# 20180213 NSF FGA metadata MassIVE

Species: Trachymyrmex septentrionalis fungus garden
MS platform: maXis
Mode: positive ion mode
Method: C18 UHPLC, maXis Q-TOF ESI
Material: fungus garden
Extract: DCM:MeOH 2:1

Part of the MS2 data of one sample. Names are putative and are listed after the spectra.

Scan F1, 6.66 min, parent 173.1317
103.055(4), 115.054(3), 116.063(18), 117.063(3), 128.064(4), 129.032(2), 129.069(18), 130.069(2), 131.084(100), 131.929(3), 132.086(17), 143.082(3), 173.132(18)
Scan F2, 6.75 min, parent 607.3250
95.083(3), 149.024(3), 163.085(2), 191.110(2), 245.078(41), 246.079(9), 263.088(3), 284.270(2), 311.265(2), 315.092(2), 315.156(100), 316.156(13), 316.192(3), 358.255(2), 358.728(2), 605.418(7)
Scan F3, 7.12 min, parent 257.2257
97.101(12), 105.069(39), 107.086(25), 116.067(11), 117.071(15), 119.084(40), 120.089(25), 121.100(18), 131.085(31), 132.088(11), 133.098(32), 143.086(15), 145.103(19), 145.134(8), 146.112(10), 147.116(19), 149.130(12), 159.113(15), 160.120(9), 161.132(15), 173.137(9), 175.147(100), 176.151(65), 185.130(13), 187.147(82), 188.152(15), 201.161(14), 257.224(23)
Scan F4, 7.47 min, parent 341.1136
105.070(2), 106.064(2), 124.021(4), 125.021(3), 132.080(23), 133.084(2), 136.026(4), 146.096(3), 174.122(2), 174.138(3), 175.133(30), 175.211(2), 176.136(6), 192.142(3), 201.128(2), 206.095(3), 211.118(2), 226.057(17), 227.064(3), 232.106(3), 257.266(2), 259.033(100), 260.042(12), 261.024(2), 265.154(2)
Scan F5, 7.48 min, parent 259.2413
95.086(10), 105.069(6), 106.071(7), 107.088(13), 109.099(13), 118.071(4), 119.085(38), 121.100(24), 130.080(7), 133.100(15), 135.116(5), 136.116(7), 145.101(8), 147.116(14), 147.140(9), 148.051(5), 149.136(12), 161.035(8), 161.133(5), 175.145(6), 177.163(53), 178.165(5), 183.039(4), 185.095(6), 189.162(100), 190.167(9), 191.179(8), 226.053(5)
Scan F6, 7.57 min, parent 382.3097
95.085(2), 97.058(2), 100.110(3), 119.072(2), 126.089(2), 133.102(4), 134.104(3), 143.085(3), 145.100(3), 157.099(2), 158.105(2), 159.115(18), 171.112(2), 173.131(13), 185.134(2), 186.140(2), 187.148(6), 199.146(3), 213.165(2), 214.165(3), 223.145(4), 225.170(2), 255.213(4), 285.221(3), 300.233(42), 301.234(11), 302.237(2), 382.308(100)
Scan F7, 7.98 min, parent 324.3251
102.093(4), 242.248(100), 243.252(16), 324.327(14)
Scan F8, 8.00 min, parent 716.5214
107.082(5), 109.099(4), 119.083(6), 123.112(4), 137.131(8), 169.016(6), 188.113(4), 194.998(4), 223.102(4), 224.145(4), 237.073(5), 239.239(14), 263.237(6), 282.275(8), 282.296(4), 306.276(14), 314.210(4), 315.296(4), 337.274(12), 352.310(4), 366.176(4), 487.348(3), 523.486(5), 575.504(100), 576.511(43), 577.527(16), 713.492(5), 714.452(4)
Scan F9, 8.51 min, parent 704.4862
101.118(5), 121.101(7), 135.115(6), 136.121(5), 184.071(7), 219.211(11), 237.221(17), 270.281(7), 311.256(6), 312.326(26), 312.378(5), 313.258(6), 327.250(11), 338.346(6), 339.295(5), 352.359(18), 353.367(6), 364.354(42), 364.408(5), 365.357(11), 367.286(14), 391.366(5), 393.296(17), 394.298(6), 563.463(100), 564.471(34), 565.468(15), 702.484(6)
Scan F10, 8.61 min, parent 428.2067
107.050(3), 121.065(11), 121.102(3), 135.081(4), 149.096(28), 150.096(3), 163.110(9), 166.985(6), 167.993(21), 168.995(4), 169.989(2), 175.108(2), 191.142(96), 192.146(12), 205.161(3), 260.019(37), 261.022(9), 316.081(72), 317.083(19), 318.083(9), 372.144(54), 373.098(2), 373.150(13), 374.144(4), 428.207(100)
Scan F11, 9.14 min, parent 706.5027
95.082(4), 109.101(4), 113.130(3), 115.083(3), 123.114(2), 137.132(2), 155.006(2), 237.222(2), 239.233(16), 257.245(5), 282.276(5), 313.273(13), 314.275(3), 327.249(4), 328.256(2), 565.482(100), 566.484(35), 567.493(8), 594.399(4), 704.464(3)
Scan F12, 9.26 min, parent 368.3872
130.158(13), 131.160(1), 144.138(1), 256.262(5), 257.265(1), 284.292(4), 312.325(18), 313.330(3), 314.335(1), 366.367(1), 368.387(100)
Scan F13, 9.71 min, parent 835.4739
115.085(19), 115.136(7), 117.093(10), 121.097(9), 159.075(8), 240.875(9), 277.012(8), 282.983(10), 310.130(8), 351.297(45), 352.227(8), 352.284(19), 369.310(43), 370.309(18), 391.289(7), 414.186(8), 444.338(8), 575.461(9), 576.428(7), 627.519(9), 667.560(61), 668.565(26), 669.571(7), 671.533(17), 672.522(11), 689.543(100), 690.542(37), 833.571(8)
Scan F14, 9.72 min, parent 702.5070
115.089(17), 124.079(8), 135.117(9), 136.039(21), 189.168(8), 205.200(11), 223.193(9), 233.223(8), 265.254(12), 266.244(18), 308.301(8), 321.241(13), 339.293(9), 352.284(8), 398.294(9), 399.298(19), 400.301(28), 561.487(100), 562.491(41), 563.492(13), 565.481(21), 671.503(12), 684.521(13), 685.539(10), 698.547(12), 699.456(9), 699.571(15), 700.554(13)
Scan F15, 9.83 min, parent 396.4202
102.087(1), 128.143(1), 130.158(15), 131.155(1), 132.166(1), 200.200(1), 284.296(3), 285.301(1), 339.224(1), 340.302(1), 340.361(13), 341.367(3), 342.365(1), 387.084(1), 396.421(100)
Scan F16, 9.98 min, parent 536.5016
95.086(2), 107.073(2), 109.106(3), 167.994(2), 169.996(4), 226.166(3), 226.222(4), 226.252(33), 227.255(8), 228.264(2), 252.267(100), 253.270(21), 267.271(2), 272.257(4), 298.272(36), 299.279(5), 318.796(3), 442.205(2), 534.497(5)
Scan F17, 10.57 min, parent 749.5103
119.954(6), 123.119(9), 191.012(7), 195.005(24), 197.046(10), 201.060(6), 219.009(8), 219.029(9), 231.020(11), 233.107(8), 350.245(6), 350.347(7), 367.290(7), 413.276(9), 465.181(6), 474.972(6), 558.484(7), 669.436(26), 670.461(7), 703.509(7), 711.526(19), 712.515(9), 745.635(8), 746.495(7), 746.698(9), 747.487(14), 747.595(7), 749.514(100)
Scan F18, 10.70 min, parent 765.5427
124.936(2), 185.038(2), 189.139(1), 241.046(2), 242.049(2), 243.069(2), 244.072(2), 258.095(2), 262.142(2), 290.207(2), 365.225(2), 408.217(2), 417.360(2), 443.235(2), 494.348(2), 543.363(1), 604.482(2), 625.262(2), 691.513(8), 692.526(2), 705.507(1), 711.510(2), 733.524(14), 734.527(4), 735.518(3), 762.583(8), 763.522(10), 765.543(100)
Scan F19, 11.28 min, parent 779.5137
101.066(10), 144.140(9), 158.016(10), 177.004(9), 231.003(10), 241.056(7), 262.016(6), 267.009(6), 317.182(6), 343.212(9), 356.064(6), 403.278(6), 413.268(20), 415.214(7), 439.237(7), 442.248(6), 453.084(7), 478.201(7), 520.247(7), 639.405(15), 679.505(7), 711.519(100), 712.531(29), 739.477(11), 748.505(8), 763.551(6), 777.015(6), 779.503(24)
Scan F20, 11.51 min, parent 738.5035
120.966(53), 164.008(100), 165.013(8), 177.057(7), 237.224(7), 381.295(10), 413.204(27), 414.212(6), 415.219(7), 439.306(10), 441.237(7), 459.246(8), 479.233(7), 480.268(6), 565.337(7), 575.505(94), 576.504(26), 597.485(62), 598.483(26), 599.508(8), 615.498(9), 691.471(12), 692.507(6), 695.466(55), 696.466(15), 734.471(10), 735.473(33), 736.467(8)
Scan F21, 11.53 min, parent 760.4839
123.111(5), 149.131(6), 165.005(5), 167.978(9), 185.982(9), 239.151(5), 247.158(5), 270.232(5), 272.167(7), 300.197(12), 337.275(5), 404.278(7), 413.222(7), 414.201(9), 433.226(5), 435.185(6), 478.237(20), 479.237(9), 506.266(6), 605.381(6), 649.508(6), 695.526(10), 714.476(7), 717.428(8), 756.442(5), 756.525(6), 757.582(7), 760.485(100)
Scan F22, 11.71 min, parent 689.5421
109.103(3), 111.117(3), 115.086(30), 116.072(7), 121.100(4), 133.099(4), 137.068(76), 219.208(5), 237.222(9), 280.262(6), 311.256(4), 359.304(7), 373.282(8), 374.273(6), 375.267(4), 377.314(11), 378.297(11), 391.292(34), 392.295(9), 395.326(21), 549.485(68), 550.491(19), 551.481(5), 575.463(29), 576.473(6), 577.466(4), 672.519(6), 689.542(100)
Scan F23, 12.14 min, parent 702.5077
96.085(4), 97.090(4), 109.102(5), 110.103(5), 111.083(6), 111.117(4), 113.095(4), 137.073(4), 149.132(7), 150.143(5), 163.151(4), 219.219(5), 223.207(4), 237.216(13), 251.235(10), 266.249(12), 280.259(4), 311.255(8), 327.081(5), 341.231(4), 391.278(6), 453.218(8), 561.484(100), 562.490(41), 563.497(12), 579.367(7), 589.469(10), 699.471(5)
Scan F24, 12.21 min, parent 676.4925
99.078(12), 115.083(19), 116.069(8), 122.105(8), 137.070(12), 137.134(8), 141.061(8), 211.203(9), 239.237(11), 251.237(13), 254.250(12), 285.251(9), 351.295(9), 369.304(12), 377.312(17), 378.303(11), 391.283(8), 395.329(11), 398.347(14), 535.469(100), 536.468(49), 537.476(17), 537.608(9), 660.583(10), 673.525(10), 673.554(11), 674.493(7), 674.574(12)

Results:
F1 (173.1317): Ion formula C13H17+; adduct and structure open.
Peak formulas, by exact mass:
- 173.132 C13H17+ precursor
- 131.084 C10H11+ loss of C3H6
- 129.069 C10H9+ loss of C3H8
Structure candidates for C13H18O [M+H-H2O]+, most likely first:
- 4-(4-propan-2-ylphenyl)but-3-en-2-ol, CC(O)C=Cc1ccc(C(C)C)cc1 (6%)
- 2-(5,6,7,8-tetrahydronaphthalen-2-yl)propan-2-ol, CC(C)(O)c1ccc2c(c1)CCCC2 (5%)
- none of these (89%)
F2 (607.3250): Ion formula C34H48NaO8+; adduct and structure open. Class: Benzene and substituted derivatives. Confidence 0.97.
Peak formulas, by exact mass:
- 245.078 C12H14NaO4+
F3 (257.2257): Ion formula C19H29+; adduct and structure open. Confidence 0.99.
Peak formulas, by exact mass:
- 257.224 C19H29+ precursor
- 187.147 C14H19+ loss of C5H10
- 175.147 C13H19+ loss of C6H10
- 161.132 C12H17+ loss of C7H12
- 147.116 C11H15+
- 143.086 C11H11+
- 131.085 C10H11+
- 121.100 C9H13+
- 117.071 C9H9+
- 107.086 C8H11+
- 105.069 C8H9+
- 97.101 C7H13+
F4 (341.1136): Likely formula C19H20N2S2 ([M+H]+, ion C19H21N2S2+). Class: Benzothiazoles.
Peak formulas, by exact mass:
- 259.033 C13H11N2S2+ loss of C6H10
- 132.080 C9H10N+
- 124.021 C6H6NS+
F5 (259.2413): Ion formula C19H31+; adduct and structure open.
Peak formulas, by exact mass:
- 191.179 C14H23+ loss of C5H8
- 189.162 C14H21+ loss of C5H10
- 177.163 C13H21+ loss of C6H10
- 161.133 C12H17+ loss of C7H14
- 147.116 C11H15+
- 145.101 C11H13+
- 135.116 C10H15+
- 133.100 C10H13+
- 121.100 C9H13+
- 119.085 C9H11+
- 105.069 C8H9+
- 95.086 C7H11+
Structure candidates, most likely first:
- 5alpha-Androstan-3beta-ol, CC12CCCC1C1CCC3CC(O)CCC3(C)C1CC2 as [M+H-H2O]+ (8%)
- CCCC=CC=C(C)C=CC1=C(C)CCCC1(C)C as [M+H]+ (5%)
- none of these (87%)
F6 (382.3097): Likely formula C26H39NO ([M+H]+, ion C26H40NO+). Class: Prenol lipids.
Peak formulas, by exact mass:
- 382.308 C26H40NO+ precursor
- 300.233 C20H30NO+ loss of C6H10
- 285.221 C20H29O+ loss of C6H11N
- 213.165 C16H21+
- 199.146 C15H19+
- 187.148 C14H19+
- 185.134 C14H17+
- 173.131 C13H17+
- 159.115 C12H15+
- 145.100 C11H13+
- 143.085 C11H11+
- 133.102 C10H13+
- 95.085 C7H11+
Structure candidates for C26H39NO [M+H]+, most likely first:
- CC(C)c1ccc2c(c1)CCC1C(C)(C(=O)NC3CCCCC3)CCCC21C (48%)
- C=C1CC23CCC4C(C)(C(=O)NC5CCCCC5)CCCC4(C)C2=CCC1C3 (12%)
- none of these (40%)
F7 (324.3251): Likely formula C21H41NO ([M+H]+, ion C21H42NO+). Confidence 0.99.
Peak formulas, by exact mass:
- 324.327 C21H42NO+ precursor
- 242.248 C15H32NO+ loss of C6H10
Structure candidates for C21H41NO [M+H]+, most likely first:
- CCCCCCCCCCCCCCC(=O)NC1CCCCC1 (in silico) (23%)
- none of these (77%)
F8 (716.5214): phosphatidylethanolamine; PE 34:2; C39H74NO8P; [M+H]+. Only the total of carbons and double bonds is known.
Peak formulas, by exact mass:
- 576.511 C33H71NO4P+
- 575.504 C37H67O4+
- 523.486 C37H63O+
- 337.274 C21H37O3+
- 263.237 C18H31O+
- 137.131 C10H17+
F9 (704.4862): Ion formula C37H71NO9P+; adduct and structure open. Confidence 0.97.
Peak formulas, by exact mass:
- 564.471 C31H67NO5P+
- 563.463 C35H63O5+
- 364.354 C24H46NO+
- 352.359 C23H46NO+
- 327.250 C19H35O4+
- 312.326 C20H42NO+
- 311.256 C19H35O3+
- 270.281 C17H36NO+
- 237.221 C16H29O+
- 219.211 C16H27+
- 184.071 C5H15NO4P+
- 135.115 C10H15+
- 121.101 C9H13+
F10 (428.2067): Likely formula C25H33NOS2 ([M+H]+, ion C25H34NOS2+). Confidence 0.93.
Peak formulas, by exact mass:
- 428.207 C25H34NOS2+ precursor
- 372.144 C21H26NOS2+ loss of C4H8
- 316.081 C17H18NOS2+
- 260.019 C13H10NOS2+
- 191.142 C13H19O+
- 167.993 C7H6NS2+
- 163.110 C11H15O+
- 149.096 C10H13O+
- 135.081 C9H11O+
- 121.065 C8H9O+
F11 (706.5027): Ion formula C37H73NO9P+; adduct and structure open. Class: Glycerophospholipids. Confidence 0.94.
Peak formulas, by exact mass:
- 565.482 C35H65O5+
- 313.273 C19H37O3+
- 257.245 C16H33O2+
- 109.101 C8H13+
F12 (368.3872): Likely formula C24H49NO ([M+H]+, ion C24H50NO+). Confidence 0.98.
Peak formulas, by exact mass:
- 368.387 C24H50NO+ precursor
- 312.325 C20H42NO+ loss of C4H8
- 256.262 C16H34NO+
- 130.158 C8H20N+
Structure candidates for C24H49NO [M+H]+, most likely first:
- N,N-dibutylhexadecanamide, CCCCCCCCCCCCCCCC(=O)N(CCCC)CCCC (29%)
- CCCCCCCCCCCCCCCC(=O)N(CC(C)C)CC(C)C (in silico) (10%)
- none of these (61%)
F13 (835.4739): Unknown.
F14 (702.5070): phosphatidylethanolamine; PE 33:2; C38H72NO8P; [M+H]+. Only the total of carbons and double bonds is known.
Peak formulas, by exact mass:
- 565.481 C35H65O5+
- 561.487 C36H65O4+
- 399.298 C23H44O3P+
- 352.284 C21H38NO3+
- 321.241 C20H33O3+
- 265.254 C18H33O+
- 136.039 C7H6NO2+
- 135.117 C10H15+
F15 (396.4202): Likely formula C26H53NO ([M+H]+, ion C26H54NO+). Class: Fatty Acyls. Confidence 0.95.
Peak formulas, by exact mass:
- 396.421 C26H54NO+ precursor
- 284.296 C18H38NO+
- 200.200 C12H26NO+
- 130.158 C8H20N+
- 128.143 C8H18N+
Structure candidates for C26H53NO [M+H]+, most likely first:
- N,N-dibutyloctadecanamide, CCCCCCCCCCCCCCCCCC(=O)N(CCCC)CCCC (24%)
- N,N-bis(2-methylpropyl)octadecanamide, CCCCCCCCCCCCCCCCCC(=O)N(CC(C)C)CC(C)C (21%)
- N,N-di(butan-2-yl)octadecanamide, CCCCCCCCCCCCCCCCCC(=O)N(C(C)CC)C(C)CC (4%)
- none of these (51%)
F16 (536.5016): Ion formula C34H66NO3+; adduct and structure open.
Peak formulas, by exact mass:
- 298.272 C18H36NO2+
- 252.267 C17H34N+
- 226.252 C15H32N+
Structure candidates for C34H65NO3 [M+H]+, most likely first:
- 2-(hexadecanoylamino)octadec-4-enoic acid, CCCCCCCCCCCCCC=CCC(NC(=O)CCCCCCCCCCCCCCC)C(=O)O (28%)
- N-[(1E,3E)-1,2-dihydroxyoctadeca-1,3-dienyl]hexadecanamide, CCCCCCCCCCCCCCC=CC(O)=C(O)NC(=O)CCCCCCCCCCCCCCC (4%)
- CCCCCCCCC=CCCCCCCCC(=O)NC(CCCCCCCCCCCCCC)C(=O)O (in silico) (3%)
- none of these (65%)
F17 (749.5103): Unknown.
F18 (765.5427): Not annotated.
F19 (779.5137): Unknown.
F20 (738.5035): Likely formula C39H74NO8P ([M+Na]+, ion C39H74NNaO8P+). Class: Glycerophospholipids. Confidence 0.91.
Peak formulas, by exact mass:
- 695.466 C37H69NaO8P+ loss of C2H5N
- 691.471 C38H69NaO7P+ loss of CH5NO
- 413.204 C19H35NaO6P+
- 381.295 C21H42NaO4+
- 164.008 C2H8NNaO4P+
F21 (760.4839): No annotation.
F22 (689.5421): No confident match or formula.
F23 (702.5077): PE 33:2, C38H72NO8P, [M+H]+; phosphatidylethanolamine by its class-specific fragments.
Peak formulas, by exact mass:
- 561.484 C36H65O4+
- 311.255 C19H35O3+
- 266.249 C17H32NO+
- 251.235 C17H31O+
- 149.132 C11H17+
- 113.095 C7H13O+
- 111.117 C8H15+
F24 (676.4925): phosphatidylethanolamine; PE 31:1; C36H70NO8P; [M+H]+.
Peak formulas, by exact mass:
- 536.468 C33H62NO4+
- 535.469 C34H63O4+
- 395.329 C21H48O4P+
- 251.237 C17H31O+
- 239.237 C16H31O+
- 116.069 C5H10NO2+
